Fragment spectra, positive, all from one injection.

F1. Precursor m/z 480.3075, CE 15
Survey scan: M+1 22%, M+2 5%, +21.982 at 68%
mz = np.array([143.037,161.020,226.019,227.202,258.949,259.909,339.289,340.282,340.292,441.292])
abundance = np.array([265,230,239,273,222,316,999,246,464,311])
label = ["","C2H10O6P+","","C14H27O2+","","","C21H39O3+","C20H38NO3+","",""]
Assignment: Level 3: LPE 18:1 | C23H46NO7P | [M+H]+. Observed at 521 s.

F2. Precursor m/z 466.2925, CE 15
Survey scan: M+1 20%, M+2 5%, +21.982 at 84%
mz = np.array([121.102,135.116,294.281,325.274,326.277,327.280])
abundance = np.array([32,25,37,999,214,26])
label = ["","","","C20H37O3+","",""]
Assignment: LPE 17:1, C22H44NO7P, [M+H]+; lysophosphatidylethanolamine by its class-specific fragments. Observed at 503 s.

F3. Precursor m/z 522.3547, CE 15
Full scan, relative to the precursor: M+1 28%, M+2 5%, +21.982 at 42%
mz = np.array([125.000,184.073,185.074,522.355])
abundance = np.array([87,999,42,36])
label = ["C2H6O4P+","C5H15NO4P+","","C26H53NO7P+ (precursor)"]
Assignment: The ion is C26H53NO7P+. Confidence 1.00. Observed at 519 s.

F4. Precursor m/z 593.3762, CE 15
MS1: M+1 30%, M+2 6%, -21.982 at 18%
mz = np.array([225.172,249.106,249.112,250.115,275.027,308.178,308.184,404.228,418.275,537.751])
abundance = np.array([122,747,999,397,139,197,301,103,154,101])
label = ["","C7H18N2NaO6+","","","","","","","C19H41NNaO7+",""]
Assignment: The ion is C30H54N2NaO8+. Another ion of the same compound would help confirm this. Confidence 0.97. Observed at 292 s.

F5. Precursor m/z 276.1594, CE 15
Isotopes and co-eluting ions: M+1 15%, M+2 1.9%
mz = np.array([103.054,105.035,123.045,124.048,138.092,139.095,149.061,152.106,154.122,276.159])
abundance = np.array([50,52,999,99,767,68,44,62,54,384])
label = ["","","C7H7O2+","","C8H12NO+","","C9H9O2+","","C9H16NO+","C16H22NO3+ (precursor)"]
Assignment: Level 3: related to the [M+H]+ ion of Piperanine, O=C(C=CCCc1ccc2c(c1)OCO2)N1CCCCC1, with -C (-12.0000 Da). That gives C16H21NO3 ([M+H]+). The formula is firmer than the structure. Observed at 334 s.

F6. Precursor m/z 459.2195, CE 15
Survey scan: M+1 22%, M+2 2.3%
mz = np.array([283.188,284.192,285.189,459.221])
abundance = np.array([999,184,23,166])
label = ["C14H28NaO4+","","","C20H36NaO10+ (precursor)"]
Assignment: Likely formula C20H36O10 ([M+Na]+, ion C20H36NaO10+). Confidence 0.97. Observed at 403 s.

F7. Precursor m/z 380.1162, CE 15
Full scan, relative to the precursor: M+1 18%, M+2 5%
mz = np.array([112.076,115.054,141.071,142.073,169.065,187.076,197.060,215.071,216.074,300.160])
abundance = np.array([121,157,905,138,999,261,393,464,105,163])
label = ["C6H10NO+","C9H7+","C11H9+","","C12H9O+","C12H11O2+","C13H9O2+","C13H11O3+","","C18H22NO3+ (loss of SO3)"]
Assignment: Likely formula C18H21NO6S ([M+H]+, ion C18H22NO6S+). Confidence 0.91. Observed at 413 s.

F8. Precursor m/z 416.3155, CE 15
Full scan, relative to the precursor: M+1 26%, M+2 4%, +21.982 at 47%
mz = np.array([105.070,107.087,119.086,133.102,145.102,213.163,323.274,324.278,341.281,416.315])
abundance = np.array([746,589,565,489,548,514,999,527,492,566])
label = ["C8H9+","C8H11+","C9H11+","C10H13+","C11H13+","C16H21+","C24H35+ (loss of C2H7NO3)","","C24H37O+ (loss of C2H5NO2)","C26H42NO3+ (precursor)"]
Assignment: The ion is C26H42NO3+. Confidence 1.00. Observed at 450 s.

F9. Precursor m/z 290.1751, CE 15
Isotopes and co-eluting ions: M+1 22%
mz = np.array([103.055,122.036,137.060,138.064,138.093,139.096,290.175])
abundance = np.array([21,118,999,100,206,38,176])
label = ["","","C8H9O2+","","C8H12NO+","","C17H24NO3+ (precursor)"]
Assignment: The ion is C17H24NO3+. Confidence 0.99. Observed at 331 s.

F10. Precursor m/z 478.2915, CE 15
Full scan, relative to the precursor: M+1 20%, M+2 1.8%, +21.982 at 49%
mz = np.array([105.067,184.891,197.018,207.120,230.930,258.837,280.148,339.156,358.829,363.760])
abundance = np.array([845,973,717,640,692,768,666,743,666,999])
label = ["","","","","","","","C14H28O7P+","",""]
Assignment: Level 3: LPE 18:2 | C23H44NO7P | [M+H]+. Observed at 496 s.

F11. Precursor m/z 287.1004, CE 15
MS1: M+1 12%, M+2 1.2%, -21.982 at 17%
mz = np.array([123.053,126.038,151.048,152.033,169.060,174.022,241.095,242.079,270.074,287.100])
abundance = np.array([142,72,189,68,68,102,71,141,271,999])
label = ["C4H8N2NaO+","","C5H8N2NaO2+","C5H7NNaO3+","C7H9N2O3+","","C12H14N2NaO2+ (loss of CH2O2)","C12H13NNaO3+ (loss of CH3NO)","C13H13NNaO4+ (loss of NH3)","C13H16N2NaO4+ (precursor)"]
Assignment: The ion is C13H16N2NaO4+. Confidence 0.95. Observed at 138 s.

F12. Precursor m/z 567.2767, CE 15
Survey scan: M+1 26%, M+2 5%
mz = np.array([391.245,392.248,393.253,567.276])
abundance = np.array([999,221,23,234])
label = ["C21H36NaO5+","","","C27H44NaO11+ (precursor)"]
Assignment: Likely formula C27H44O11 ([M+Na]+, ion C27H44NaO11+). Confidence 0.90. Observed at 311 s.

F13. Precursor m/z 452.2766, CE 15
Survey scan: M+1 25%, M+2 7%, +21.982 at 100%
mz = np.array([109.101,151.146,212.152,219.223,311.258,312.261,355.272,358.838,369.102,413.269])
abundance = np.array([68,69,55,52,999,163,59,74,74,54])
label = ["C8H13+","","","","C19H35O3+","","","","","C19H42O7P+ (loss of C2HN)"]
Assignment: Lipid: LPE 16:1 (C21H42NO7P, [M+H]+). Observed at 484 s.

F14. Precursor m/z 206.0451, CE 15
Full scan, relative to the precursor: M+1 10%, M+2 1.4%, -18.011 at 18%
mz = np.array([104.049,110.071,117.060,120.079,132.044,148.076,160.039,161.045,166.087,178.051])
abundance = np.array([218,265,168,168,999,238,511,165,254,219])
label = ["C7H6N+","","","","C8H6NO+ (loss of C2H2O3)","","C9H6NO2+ (loss of CH2O2)","","","C9H8NO3+ (loss of CO)"]
Assignment: The ion is C10H8NO4+. Confidence 0.97. Observed at 110 s.

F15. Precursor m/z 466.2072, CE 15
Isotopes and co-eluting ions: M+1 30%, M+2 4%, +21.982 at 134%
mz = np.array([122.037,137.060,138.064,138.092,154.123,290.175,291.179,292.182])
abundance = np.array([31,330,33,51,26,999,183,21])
label = ["","C8H9O2+","","C8H12NO+","","C17H24NO3+","",""]
Assignment: Likely formula C23H31NO9 ([M+H]+, ion C23H32NO9+). Class: Organooxygen compounds. Confidence 0.95. Observed at 332 s.
Chance of each structure for C23H31NO9 [M+H]+: COc1cc(CCC=CC(=O)N2CCCCC2)ccc1OC1OC(C(=O)O)C(O)C(O)C1O (in silico): 19% | something else: 81%

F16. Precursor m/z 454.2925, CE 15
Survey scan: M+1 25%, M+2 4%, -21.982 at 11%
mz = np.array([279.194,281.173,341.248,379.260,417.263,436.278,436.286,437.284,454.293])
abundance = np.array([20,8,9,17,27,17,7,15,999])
label = ["","","","C24H36NaO2+ (loss of C2H5NO2)","","","C26H39NNaO3+ (loss of H2O)","","C26H41NNaO4+ (precursor)"]
Assignment: The ion is C26H41NNaO4+. Another ion of the same compound would help confirm this. Confidence 0.96. Observed at 421 s.

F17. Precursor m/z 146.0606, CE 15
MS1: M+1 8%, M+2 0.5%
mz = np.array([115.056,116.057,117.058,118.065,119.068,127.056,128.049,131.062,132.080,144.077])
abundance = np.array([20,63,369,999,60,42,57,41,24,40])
label = ["","","","C8H8N+ (loss of CO)","","","C9H6N+ (loss of H2O)","","",""]
Assignment: The ion is C9H8NO+. May be an in-source fragment. Confidence 0.98. Observed at 118 s.

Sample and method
Acquired on: Waters SYNAPT G2-S
